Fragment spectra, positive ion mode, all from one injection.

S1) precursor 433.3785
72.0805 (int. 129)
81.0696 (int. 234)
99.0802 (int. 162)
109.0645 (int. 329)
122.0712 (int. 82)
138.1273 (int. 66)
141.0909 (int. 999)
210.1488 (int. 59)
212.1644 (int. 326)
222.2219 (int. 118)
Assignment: Best ion formula, uncertain: C27H49N2O2+. Estimated probability 0.73. Observed at 0.8 min.

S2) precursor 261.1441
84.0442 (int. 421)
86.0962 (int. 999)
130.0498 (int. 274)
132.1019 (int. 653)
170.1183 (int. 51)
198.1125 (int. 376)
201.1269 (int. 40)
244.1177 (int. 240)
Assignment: Level 2: gamma-Glutamylleucine | C11H20N2O5 | [M+H]+ | CC(C)CC(NC(=O)CCC(N)C(=O)O)C(=O)O Regioisomers cannot be ruled out by MS2. (Carboxylic acids and derivatives). Observed at 1.6 min.

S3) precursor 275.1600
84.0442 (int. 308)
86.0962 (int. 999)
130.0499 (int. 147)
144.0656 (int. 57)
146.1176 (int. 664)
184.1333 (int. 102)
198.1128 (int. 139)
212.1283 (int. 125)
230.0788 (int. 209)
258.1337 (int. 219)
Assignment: Level 3: related to the [M+H]+ ion of gamma-Glutamylleucine, CC(C)CC(NC(=O)CCC(N)C(=O)O)C(=O)O, with +CH2 (+14.0157 Da). So [M+H]+ of C12H22N2O5. Reads as one more CH2 (methylated form or homolog). The scaffold is a hypothesis. Observed at 2.0 min.

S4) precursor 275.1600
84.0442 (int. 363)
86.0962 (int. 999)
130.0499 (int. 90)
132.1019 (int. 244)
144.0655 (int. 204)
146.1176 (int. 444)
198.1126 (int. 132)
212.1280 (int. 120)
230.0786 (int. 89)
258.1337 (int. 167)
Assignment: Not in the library, but it fragments like gamma-Glutamylleucine (CC(C)CC(NC(=O)CCC(N)C(=O)O)C(=O)O) offset by +14.0157 = +CH2. Ion C12H23N2O5+, neutral C12H22N2O5. Reads as one more CH2 (methylated form or homolog). The formula is firmer than the structure. Observed at 3.0 min.

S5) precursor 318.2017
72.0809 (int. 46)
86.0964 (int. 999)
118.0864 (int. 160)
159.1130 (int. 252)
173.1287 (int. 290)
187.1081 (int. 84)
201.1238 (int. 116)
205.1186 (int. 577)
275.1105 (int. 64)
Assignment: C14H28N3O5+; most likely C14H27N3O5 as [M+H]+. No structure assigned. Likely class: Polypeptides. Estimated probability 1.00. Observed at 3.6 min.
Candidates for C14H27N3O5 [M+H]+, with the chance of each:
Ile-Ser-Val, CCC(C)C(N)C(=O)NC(CO)C(=O)NC(C(=O)O)C(C)C (0.44)
none of these (0.56)

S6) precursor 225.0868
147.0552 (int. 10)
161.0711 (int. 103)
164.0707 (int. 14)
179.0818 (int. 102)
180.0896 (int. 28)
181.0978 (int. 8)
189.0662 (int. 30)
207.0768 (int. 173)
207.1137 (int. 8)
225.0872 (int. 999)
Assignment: C10H13N2O4+; most likely C10H12N2O4 as [M+H]+. No structure assigned. Estimated probability 0.93. Observed at 3.8 min.
Candidates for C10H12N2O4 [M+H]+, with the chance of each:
3-[5-(2-carboxyethyl)pyrazin-2-yl]propanoic acid, O=C(O)CCc1cnc(CCC(=O)O)cn1 (0.23)
none of these (0.77)

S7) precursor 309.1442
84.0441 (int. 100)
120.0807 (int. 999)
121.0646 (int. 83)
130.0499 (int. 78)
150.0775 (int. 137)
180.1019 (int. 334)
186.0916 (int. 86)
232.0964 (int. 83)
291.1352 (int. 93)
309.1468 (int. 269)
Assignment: C15H21N2O5+; most likely C15H20N2O5 as [M+H]+. No structure assigned. Likely class: Carboxylic acids and derivatives. Estimated probability 0.96. Observed at 4.2 min.
Candidates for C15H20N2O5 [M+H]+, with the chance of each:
COC(=O)C(Cc1ccccc1)NC(=O)CCC(N)C(=O)O (in silico) (0.23)
none of these (0.77)

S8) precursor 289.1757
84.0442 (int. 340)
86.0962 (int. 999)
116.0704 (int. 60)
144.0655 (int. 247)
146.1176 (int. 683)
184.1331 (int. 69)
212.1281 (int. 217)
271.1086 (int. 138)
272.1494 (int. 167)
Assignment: C13H25N2O5+; most likely C13H24N2O5 as [M+H]+. No structure assigned. Likely class: Carboxylic acids and derivatives. Estimated probability 0.99. Observed at 4.9 min.
Candidates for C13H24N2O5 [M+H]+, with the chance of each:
COC(=O)C(N)CCC(=O)NC(CC(C)C)C(=O)OC (in silico) (0.13)
none of these (0.87)

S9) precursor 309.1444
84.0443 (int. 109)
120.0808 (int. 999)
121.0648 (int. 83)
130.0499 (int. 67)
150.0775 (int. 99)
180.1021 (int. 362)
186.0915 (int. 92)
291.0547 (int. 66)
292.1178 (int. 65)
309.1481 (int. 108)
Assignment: C15H21N2O5+; most likely C15H20N2O5 as [M+H]+. No structure assigned. Likely class: Carboxylic acids and derivatives. Estimated probability 0.97. Observed at 4.9 min.
Candidates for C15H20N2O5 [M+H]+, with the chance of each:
COC(=O)C(Cc1ccccc1)NC(=O)CCC(N)C(=O)O (in silico) (0.23)
none of these (0.77)

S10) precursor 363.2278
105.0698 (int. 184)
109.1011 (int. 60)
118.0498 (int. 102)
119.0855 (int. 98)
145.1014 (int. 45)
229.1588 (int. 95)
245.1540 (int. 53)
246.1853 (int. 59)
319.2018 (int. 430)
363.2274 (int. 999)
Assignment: Best ion formula, uncertain: C20H31N2O4+. Estimated probability 0.79. Observed at 4.9 min.

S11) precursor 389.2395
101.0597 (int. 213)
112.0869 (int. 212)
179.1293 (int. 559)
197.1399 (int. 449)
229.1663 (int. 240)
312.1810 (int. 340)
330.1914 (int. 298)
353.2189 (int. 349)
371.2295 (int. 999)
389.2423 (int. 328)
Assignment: C17H33N4O6+; most likely C17H32N4O6 as [M+H]+. No structure assigned. Estimated probability 0.76. Observed at 5.3 min.

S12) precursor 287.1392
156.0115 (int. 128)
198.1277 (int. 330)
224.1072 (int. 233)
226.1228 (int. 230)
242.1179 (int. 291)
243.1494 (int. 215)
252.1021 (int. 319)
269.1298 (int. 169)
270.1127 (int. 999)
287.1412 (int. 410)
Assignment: C16H19N2O3+; most likely C16H18N2O3 as [M+H]+. No structure assigned. Estimated probability 0.90. Observed at 5.4 min.

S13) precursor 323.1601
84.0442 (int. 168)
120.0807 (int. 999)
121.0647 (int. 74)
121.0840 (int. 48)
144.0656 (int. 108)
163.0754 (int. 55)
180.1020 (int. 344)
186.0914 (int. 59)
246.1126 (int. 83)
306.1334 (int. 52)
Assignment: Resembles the [M+H]+ spectrum of 3-amino-4-((1-methoxy-1-oxo-3-phenylpropan-2-yl)amino)-2-oxobutanoic acid pentanoyl chloride (CCCCC(=O)NC(CNC(Cc1ccccc1)C(=O)OC)C(=O)C(=O)O, m/z 379.1864); the precursor differs by -C3H4O. Formula C16H22N2O5, [M+H]+. The link is tentative. Observed at 5.5 min.

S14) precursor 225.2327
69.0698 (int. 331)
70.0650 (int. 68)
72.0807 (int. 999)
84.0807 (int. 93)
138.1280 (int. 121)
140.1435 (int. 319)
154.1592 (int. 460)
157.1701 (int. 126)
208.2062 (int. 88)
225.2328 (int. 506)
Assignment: The ion is C14H29N2+. Likely class: Organonitrogen compounds. Estimated probability 1.00. Observed at 5.6 min.

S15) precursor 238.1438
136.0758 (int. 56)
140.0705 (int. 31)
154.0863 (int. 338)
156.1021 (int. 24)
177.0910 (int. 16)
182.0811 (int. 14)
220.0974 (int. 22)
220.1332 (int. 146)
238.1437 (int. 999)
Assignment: C13H20NO3+; most likely C13H19NO3 as [M+H]+. No structure assigned. Estimated probability 0.83. Observed at 5.7 min.

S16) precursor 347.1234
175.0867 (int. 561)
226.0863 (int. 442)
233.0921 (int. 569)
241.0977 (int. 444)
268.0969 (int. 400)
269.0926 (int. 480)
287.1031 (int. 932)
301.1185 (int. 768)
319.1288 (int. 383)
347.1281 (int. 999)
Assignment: C17H19N2O6+; most likely C17H18N2O6 as [M+H]+. No structure assigned. Estimated probability 0.76. Observed at 5.8 min.

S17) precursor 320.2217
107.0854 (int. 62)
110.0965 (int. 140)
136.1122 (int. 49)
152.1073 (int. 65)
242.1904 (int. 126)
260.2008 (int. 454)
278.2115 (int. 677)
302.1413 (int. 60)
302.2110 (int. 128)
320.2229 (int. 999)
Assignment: The ion is C19H30NO3+. Estimated probability 1.00. Observed at 5.8 min.

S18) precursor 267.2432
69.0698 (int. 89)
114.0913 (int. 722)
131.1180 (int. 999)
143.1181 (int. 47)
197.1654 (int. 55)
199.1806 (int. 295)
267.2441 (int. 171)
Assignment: C16H31N2O+; most likely C16H30N2O as [M+H]+. No structure assigned. Estimated probability 0.96. Observed at 5.9 min.

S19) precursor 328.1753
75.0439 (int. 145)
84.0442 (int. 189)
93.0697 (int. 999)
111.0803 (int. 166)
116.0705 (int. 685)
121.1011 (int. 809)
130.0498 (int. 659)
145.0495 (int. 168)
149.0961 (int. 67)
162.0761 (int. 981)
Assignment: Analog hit: a known compound | CC(=CCNC(CCC(=O)O)C(=O)O)CCC=C(C)C(=O)O | [M+H]+ | delta +14.0157 | +CH2. That gives C16H25NO6 ([M+H]+). Probably one more CH2 (methylated form or homolog); the site is not known. Observed at 6.0 min.

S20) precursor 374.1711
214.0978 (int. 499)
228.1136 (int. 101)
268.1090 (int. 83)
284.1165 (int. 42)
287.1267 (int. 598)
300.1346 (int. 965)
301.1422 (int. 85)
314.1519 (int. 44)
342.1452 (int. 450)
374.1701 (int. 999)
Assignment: C19H24N3O5+; most likely C19H23N3O5 as [M+H]+. No structure assigned. Estimated probability 0.95. Observed at 6.0 min.

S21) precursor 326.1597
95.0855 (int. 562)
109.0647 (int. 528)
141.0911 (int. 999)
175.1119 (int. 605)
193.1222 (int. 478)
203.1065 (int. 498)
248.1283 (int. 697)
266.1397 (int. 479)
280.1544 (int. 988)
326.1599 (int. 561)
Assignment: C16H24NO6+; most likely C16H23NO6 as [M+H]+. No structure assigned. Likely class: Carboxylic acids and derivatives. Estimated probability 0.91. Observed at 6.2 min.
Candidates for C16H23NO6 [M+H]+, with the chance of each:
COC(=O)C(C)C=CC=C(C)C1CNC(C(=O)O)C1CC(=O)O (in silico) (0.08)
CC(=CC=CC(C)(C)C(=O)O)C1CNC(C(=O)O)C1CC(=O)O (0.04)
COC(=O)C1NCC(C(C)=CC=CC(C)C(=O)O)C1CC(=O)O (in silico) (0.03)
COC(=O)CC1C(C(C)=CC=CC(C)C(=O)O)CNC1C(=O)O (in silico) (0.03)
none of these (0.82)

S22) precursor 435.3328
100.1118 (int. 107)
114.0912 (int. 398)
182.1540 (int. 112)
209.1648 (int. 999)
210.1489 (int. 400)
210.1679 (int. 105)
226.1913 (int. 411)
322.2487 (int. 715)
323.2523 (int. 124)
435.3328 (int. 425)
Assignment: Best ion formula, uncertain: C24H43N4O3+. Estimated probability 0.57. Observed at 6.7 min.

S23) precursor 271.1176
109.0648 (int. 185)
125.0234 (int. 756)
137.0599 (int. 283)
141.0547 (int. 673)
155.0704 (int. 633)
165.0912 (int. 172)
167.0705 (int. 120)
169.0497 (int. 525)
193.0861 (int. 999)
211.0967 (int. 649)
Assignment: C13H19O6+; most likely C13H18O6 as [M+H]+. No structure assigned. Estimated probability 0.99. Observed at 6.9 min.
Candidates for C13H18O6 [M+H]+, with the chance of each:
CC(=O)OC(C)CC(O)Cc1cc(O)c(C)c(=O)o1 (in silico) (0.12)
none of these (0.88)

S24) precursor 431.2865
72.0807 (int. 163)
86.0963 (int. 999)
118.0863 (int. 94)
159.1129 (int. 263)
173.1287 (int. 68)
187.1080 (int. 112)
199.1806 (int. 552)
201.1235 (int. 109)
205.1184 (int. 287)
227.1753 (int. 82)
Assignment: C20H39N4O6+; most likely C20H38N4O6 as [M+H]+. No structure assigned. Likely class: Polypeptides. Estimated probability 1.00. Observed at 7.3 min.

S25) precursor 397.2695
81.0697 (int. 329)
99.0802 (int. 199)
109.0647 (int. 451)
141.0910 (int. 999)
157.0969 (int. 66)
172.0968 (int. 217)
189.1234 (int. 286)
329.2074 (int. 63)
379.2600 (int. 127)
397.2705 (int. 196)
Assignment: C21H37N2O5+; most likely C21H36N2O5 as [M+H]+. No structure assigned. Estimated probability 0.92. Observed at 7.3 min.

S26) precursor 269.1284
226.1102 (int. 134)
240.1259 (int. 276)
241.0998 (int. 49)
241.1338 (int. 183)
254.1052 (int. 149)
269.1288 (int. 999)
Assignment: C16H17N2O2+; most likely C16H16N2O2 as [M+H]+. No structure assigned. Estimated probability 0.84. Observed at 7.4 min.

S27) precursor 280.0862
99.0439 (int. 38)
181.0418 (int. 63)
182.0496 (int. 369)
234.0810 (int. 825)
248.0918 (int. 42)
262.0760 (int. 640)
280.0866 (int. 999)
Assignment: C11H14N5O2S+; most likely C11H13N5O2S as [M+H]+. No structure assigned. Likely class: Imidazopyrimidines. Estimated probability 0.99. Observed at 7.4 min.
Candidates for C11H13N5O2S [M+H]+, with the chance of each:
CSc1nc(NCC=C(C)C(=O)O)c2[nH]cnc2n1 (in silico) (0.22)
none of these (0.78)

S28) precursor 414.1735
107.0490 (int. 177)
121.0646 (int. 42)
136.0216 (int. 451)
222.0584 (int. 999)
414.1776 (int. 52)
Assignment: Formula only (level 4): C23H27NO4S, [M+H]+. Observed at 7.4 min.

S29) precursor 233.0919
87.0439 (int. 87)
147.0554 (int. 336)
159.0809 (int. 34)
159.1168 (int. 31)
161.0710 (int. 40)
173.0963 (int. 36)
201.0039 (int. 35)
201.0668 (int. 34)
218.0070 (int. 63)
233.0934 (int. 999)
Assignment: C12H13N2O3+; most likely C12H12N2O3 as [M+H]+. No structure assigned. Estimated probability 0.92. Observed at 7.8 min.
Candidates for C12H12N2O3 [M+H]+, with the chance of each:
methyl 3-(4-oxoquinazolin-3-yl)propanoate, COC(=O)CCn1cnc2ccccc2c1=O (0.23)
none of these (0.77)

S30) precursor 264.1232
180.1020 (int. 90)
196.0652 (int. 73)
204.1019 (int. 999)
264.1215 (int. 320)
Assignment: The ion is C14H18NO4+. Estimated probability 1.00. Observed at 7.8 min.

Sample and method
Source given for the study: environmental samples
Mass spectrometer: Q Exactive
Preparation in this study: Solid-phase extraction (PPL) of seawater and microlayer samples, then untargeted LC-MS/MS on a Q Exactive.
Material: total organic matter
Setting: seaspray mesocosm
Extract: solid-phase extraction (PPL)
Project: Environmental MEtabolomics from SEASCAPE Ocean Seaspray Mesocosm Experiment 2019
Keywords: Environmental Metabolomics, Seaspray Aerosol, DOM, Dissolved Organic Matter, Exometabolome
